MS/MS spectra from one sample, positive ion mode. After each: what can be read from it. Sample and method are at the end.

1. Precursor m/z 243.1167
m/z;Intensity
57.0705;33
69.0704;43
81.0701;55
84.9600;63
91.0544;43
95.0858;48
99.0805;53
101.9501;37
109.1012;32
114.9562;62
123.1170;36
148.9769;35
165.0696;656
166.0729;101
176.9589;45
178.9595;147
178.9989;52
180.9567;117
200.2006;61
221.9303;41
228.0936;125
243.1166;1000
Composition C19H15+; not identified further. Confidence 0.93. tR 1777 s.
Peak assignments: m/z 243.1166 C19H15+ precursor; m/z 228.0936 C18H12+•; m/z 165.0696 C13H9+ (C6H6 lost); m/z 91.0544 C7H7+

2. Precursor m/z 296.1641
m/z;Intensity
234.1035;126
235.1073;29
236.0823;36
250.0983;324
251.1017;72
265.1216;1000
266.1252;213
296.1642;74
Composition C19H22NO2+; not identified further. Likely class: Aporphines. Confidence 1.00. tR 1778 s.
Peak assignments: m/z 296.1642 C19H22NO2+ precursor; m/z 265.1216 C18H17O2+ (CH5N lost); m/z 250.0983 C17H14O2+•; m/z 234.1035 C17H14O+•

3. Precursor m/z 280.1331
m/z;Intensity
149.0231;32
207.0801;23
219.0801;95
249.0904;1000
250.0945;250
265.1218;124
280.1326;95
Composition C18H18NO2+; not identified further. Likely class: Aporphines. Confidence 1.00. tR 1781 s.
Peak assignments: m/z 280.1326 C18H18NO2+ precursor; m/z 249.0904 C17H13O2+ (CH5N lost); m/z 219.0801 C16H11O+ (C2H7NO lost)

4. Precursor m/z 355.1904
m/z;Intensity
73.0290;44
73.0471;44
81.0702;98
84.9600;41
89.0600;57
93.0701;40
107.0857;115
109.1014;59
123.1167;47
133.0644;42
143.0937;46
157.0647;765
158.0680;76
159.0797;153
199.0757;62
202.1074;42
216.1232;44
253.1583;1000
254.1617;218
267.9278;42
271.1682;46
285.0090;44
C22H27O4+; most likely C22H26O4 as [M+H]+. No structure assigned. Likely class: Steroids and steroid derivatives. Confidence 0.96. tR 1782 s.
Candidates for C22H26O4 [M+H]+, with the chance of each: CC(=O)Oc1ccc2c(c1)CCC1C2=CCC2(C)C(OC(C)=O)CCC12, p=22%; not listed, p=78%
Peak assignments: m/z 253.1583 C18H21O+; m/z 199.0757 C13H11O2+; m/z 159.0797 C11H11O+; m/z 157.0647 C11H9O+; m/z 133.0644 C9H9O+; m/z 123.1167 C9H15+; m/z 109.1014 C8H13+; m/z 107.0857 C8H11+; m/z 81.0702 C6H9+; m/z 73.0290 C3H5O2+

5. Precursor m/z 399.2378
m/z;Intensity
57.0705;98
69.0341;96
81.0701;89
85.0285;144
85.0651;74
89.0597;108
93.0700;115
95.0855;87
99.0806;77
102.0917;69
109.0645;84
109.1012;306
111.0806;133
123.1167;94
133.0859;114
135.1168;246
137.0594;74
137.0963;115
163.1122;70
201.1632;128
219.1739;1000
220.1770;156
C21H35O7+; most likely C21H34O7 as [M+H]+. No structure assigned. Likely class: Prenol lipids. Confidence 0.91. tR 1783 s.
Peak assignments: m/z 219.1739 C15H23O+; m/z 201.1632 C15H21+; m/z 163.1122 C11H15O+; m/z 137.0963 C9H13O+; m/z 137.0594 C8H9O2+; m/z 135.1168 C10H15+; m/z 133.0859 C6H13O3+; m/z 123.1167 C9H15+; m/z 111.0806 C7H11O+; m/z 109.1012 C8H13+; m/z 109.0645 C7H9O+; m/z 99.0806 C6H11O+; m/z 95.0855 C7H11+; m/z 93.0700 C7H9+; m/z 89.0597 C4H9O2+; m/z 85.0651 C5H9O+; m/z 85.0285 C4H5O2+; m/z 81.0701 C6H9+; m/z 69.0341 C4H5O+; m/z 57.0705 C4H9+

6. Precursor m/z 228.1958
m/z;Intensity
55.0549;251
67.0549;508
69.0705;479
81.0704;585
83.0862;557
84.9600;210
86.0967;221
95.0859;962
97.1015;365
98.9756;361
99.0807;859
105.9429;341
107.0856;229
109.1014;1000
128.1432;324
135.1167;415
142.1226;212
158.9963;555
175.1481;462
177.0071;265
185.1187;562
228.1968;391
Composition C13H26NO2+; not identified further. Confidence 1.00. tR 1785 s.
Peak assignments: m/z 228.1968 C13H26NO2+ precursor; m/z 175.1481 C13H19+ (2 H2O + NH3 lost); m/z 135.1167 C10H15+ (C3H11NO2 lost); m/z 109.1014 C8H13+; m/z 107.0856 C8H11+; m/z 99.0807 C6H11O+; m/z 97.1015 C7H13+; m/z 95.0859 C7H11+; m/z 83.0862 C6H11+; m/z 81.0704 C6H9+; m/z 69.0705 C5H9+; m/z 67.0549 C5H7+; m/z 55.0549 C4H7+

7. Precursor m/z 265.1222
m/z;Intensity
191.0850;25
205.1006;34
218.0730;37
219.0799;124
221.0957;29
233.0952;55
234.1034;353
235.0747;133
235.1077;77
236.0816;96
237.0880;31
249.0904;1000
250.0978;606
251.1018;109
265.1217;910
Composition C18H17O2+; not identified further. Possibly formed in the source. Confidence 0.99. tR 1787 s.
Peak assignments: m/z 265.1217 C18H17O2+ precursor; m/z 249.0904 C17H13O2+ (CH4 lost); m/z 235.0747 C16H11O2+ (C2H6 lost); m/z 234.1034 C17H14O+•; m/z 219.0799 C16H11O+ (C2H6O lost)

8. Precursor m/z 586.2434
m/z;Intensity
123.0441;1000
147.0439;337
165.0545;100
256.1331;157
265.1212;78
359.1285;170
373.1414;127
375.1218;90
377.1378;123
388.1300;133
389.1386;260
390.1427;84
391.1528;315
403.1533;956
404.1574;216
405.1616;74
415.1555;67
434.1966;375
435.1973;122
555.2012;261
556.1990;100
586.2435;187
C34H36NO8+; most likely C34H35NO8 as [M+H]+. No structure assigned. Confidence 0.95. tR 1787 s.
Peak assignments: m/z 586.2435 C34H36NO8+ precursor; m/z 555.2012 C33H31O8+ (CH5N lost); m/z 434.1966 C26H28NO5+; m/z 415.1555 C26H23O5+; m/z 403.1533 C25H23O5+; m/z 389.1386 C24H21O5+; m/z 388.1300 C24H20O5+•; m/z 377.1378 C23H21O5+; m/z 359.1285 C23H19O4+; m/z 256.1331 C16H18NO2+; m/z 165.0545 C9H9O3+; m/z 147.0439 C9H7O2+; m/z 123.0441 C7H7O2+

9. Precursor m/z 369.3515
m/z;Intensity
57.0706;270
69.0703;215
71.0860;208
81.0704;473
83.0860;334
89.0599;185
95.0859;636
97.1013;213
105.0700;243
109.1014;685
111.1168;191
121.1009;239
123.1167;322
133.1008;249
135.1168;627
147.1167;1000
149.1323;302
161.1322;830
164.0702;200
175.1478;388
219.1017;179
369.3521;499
Composition C27H45+; not identified further. Likely class: Steroids and steroid derivatives. Confidence 1.00. tR 1788 s.
Peak assignments: m/z 369.3521 C27H45+ precursor; m/z 175.1478 C13H19+; m/z 161.1322 C12H17+; m/z 149.1323 C11H17+; m/z 147.1167 C11H15+; m/z 135.1168 C10H15+; m/z 133.1008 C10H13+; m/z 123.1167 C9H15+; m/z 121.1009 C9H13+; m/z 111.1168 C8H15+; m/z 109.1014 C8H13+; m/z 105.0700 C8H9+; m/z 97.1013 C7H13+; m/z 95.0859 C7H11+; m/z 83.0860 C6H11+; m/z 81.0704 C6H9+; m/z 71.0860 C5H11+; m/z 69.0703 C5H9+; m/z 57.0706 C4H9+

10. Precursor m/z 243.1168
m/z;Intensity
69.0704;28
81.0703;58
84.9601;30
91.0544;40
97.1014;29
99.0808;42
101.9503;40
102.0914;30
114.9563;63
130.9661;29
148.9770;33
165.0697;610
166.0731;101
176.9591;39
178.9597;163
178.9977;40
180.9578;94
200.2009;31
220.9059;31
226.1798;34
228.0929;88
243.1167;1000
Composition C19H15+; not identified further. Confidence 0.93. tR 1788 s.
Peak assignments: m/z 243.1167 C19H15+ precursor; m/z 228.0929 C18H12+•; m/z 165.0697 C13H9+ (C6H6 lost); m/z 91.0544 C7H7+

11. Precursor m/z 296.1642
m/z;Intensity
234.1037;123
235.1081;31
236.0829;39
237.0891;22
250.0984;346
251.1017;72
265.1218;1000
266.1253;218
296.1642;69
Nuciferine, C19H21NO2, [M+H]+, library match (level 2). SMILES COc1cc2c3c(c1OC)-c1ccccc1CC3N(C)CC2. Compound class: Aporphines. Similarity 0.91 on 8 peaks. tR 1789 s.
Peak assignments: m/z 296.1642 C19H22NO2+ precursor; m/z 265.1218 C18H17O2+ (CH5N lost); m/z 250.0984 C17H14O2+•; m/z 234.1037 C17H14O+•

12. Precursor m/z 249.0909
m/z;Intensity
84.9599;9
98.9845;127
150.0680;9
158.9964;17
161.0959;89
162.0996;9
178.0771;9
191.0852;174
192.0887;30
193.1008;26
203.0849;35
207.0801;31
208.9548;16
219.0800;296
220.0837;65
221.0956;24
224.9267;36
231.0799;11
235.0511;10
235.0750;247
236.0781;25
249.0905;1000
Composition C17H13O2+; not identified further. Confidence 1.00. tR 1789 s.
Peak assignments: m/z 249.0905 C17H13O2+ precursor; m/z 235.0750 C16H11O2+ (CH2 lost); m/z 221.0956 C16H13O+ (CO lost); m/z 219.0800 C16H11O+ (CH2O lost); m/z 207.0801 C15H11O+ (C2H2O lost); m/z 203.0849 C16H11+ (CH2O2 lost); m/z 193.1008 C15H13+ (C2O2 lost); m/z 191.0852 C15H11+ (C2H2O2 lost)

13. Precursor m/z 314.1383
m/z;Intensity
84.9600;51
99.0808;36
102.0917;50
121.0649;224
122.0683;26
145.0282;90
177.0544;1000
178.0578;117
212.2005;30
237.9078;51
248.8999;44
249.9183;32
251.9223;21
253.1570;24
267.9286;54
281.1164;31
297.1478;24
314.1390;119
Composition C18H20NO4+; not identified further. Confidence 1.00. tR 1792 s.
Peak assignments: m/z 314.1390 C18H20NO4+ precursor; m/z 177.0544 C10H9O3+; m/z 145.0282 C9H5O2+; m/z 121.0649 C8H9O+; m/z 102.0917 C5H12NO+

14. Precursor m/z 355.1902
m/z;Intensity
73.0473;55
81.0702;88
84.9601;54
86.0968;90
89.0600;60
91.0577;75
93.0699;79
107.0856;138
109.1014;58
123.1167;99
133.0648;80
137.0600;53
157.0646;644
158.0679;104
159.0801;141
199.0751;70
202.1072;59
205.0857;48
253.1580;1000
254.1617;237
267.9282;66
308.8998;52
C22H27O4+; most likely C22H26O4 as [M+H]+. No structure assigned. Likely class: Steroids and steroid derivatives. Confidence 0.95. tR 1793 s.
Candidates for C22H26O4 [M+H]+, with the chance of each: CC(=O)Oc1ccc2c(c1)CCC1C2=CCC2(C)C(OC(C)=O)CCC12, p=22%; not listed, p=78%
Peak assignments: m/z 253.1580 C18H21O+; m/z 205.0857 C12H13O3+; m/z 199.0751 C13H11O2+; m/z 159.0801 C11H11O+; m/z 157.0646 C11H9O+; m/z 137.0600 C8H9O2+; m/z 133.0648 C9H9O+; m/z 123.1167 C9H15+; m/z 109.1014 C8H13+; m/z 107.0856 C8H11+; m/z 93.0699 C7H9+; m/z 81.0702 C6H9+

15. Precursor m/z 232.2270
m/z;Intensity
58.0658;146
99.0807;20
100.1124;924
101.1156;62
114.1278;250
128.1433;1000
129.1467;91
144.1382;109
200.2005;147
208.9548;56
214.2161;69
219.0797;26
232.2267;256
Ion formula probably C13H30NO2+. Confidence 0.84. tR 1795 s.
Peak assignments: m/z 232.2267 C13H30NO2+ precursor; m/z 214.2161 C13H28NO+ (H2O lost); m/z 200.2005 C12H26NO+ (CH4O lost); m/z 144.1382 C8H18NO+ (C5H12O lost); m/z 128.1433 C8H18N+; m/z 114.1278 C7H16N+; m/z 100.1124 C6H14N+; m/z 58.0658 C3H8N+

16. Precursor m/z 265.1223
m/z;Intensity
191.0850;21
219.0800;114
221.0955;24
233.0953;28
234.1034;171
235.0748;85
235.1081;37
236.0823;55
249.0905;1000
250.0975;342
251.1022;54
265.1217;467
Composition C18H17O2+; not identified further. Possibly formed in the source. Confidence 0.99. tR 1798 s.
Peak assignments: m/z 265.1217 C18H17O2+ precursor; m/z 249.0905 C17H13O2+ (CH4 lost); m/z 235.0748 C16H11O2+ (C2H6 lost); m/z 234.1034 C17H14O+•; m/z 219.0800 C16H11O+ (C2H6O lost)

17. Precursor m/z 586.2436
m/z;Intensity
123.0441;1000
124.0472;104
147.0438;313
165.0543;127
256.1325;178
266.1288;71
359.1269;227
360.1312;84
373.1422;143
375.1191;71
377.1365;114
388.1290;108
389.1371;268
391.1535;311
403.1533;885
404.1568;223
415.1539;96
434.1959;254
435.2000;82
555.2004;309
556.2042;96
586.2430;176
C34H36NO8+; most likely C34H35NO8 as [M+H]+. No structure assigned. Confidence 0.94. tR 1798 s.
Peak assignments: m/z 586.2430 C34H36NO8+ precursor; m/z 555.2004 C33H31O8+ (CH5N lost); m/z 434.1959 C26H28NO5+; m/z 415.1539 C26H23O5+; m/z 403.1533 C25H23O5+; m/z 391.1535 C24H23O5+; m/z 165.0543 C9H9O3+; m/z 147.0438 C9H7O2+; m/z 123.0441 C7H7O2+

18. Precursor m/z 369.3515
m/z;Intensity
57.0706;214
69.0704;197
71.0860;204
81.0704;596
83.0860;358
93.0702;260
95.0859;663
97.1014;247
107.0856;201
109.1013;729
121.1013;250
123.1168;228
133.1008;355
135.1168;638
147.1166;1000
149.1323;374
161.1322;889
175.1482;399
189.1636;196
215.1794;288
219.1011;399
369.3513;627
Composition C27H45+; not identified further. Likely class: Steroids and steroid derivatives. Confidence 1.00. tR 1799 s.
Peak assignments: m/z 369.3513 C27H45+ precursor; m/z 215.1794 C16H23+; m/z 189.1636 C14H21+; m/z 175.1482 C13H19+; m/z 161.1322 C12H17+; m/z 149.1323 C11H17+; m/z 147.1166 C11H15+; m/z 135.1168 C10H15+; m/z 133.1008 C10H13+; m/z 123.1168 C9H15+; m/z 121.1013 C9H13+; m/z 109.1013 C8H13+; m/z 107.0856 C8H11+; m/z 97.1014 C7H13+; m/z 95.0859 C7H11+; m/z 93.0702 C7H9+; m/z 83.0860 C6H11+; m/z 81.0704 C6H9+; m/z 71.0860 C5H11+; m/z 69.0704 C5H9+; m/z 57.0706 C4H9+

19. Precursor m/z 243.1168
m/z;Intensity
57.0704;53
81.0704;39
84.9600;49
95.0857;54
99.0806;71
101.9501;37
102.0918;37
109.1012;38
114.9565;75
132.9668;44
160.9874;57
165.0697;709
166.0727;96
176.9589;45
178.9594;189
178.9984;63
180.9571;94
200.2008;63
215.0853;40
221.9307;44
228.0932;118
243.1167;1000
Composition C19H15+; not identified further. Confidence 0.93. tR 1799 s.
Peak assignments: m/z 243.1167 C19H15+ precursor; m/z 228.0932 C18H12+•; m/z 215.0853 C17H11+ (C2H4 lost); m/z 165.0697 C13H9+ (C6H6 lost)

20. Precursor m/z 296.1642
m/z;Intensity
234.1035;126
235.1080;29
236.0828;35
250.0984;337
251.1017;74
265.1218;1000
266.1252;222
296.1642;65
Neutral formula C19H21NO2 ([M+H]+); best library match Nuciferine, SMILES COc1cc2c3c(c1OC)-c1ccccc1CC3N(C)CC2. Belongs to Alkaloids and derivatives > Aporphines. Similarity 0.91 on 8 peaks. tR 1799 s.
Peak assignments: m/z 296.1642 C19H22NO2+ precursor; m/z 265.1218 C18H17O2+ (CH5N lost); m/z 250.0984 C17H14O2+•; m/z 234.1035 C17H14O+•

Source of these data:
Species: Nelumbo nucifera
Instrument: Q Exactive
Study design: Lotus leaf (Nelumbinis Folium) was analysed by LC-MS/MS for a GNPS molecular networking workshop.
Method: Q Exactive
Material: leaf
Study: Workshop molecular network
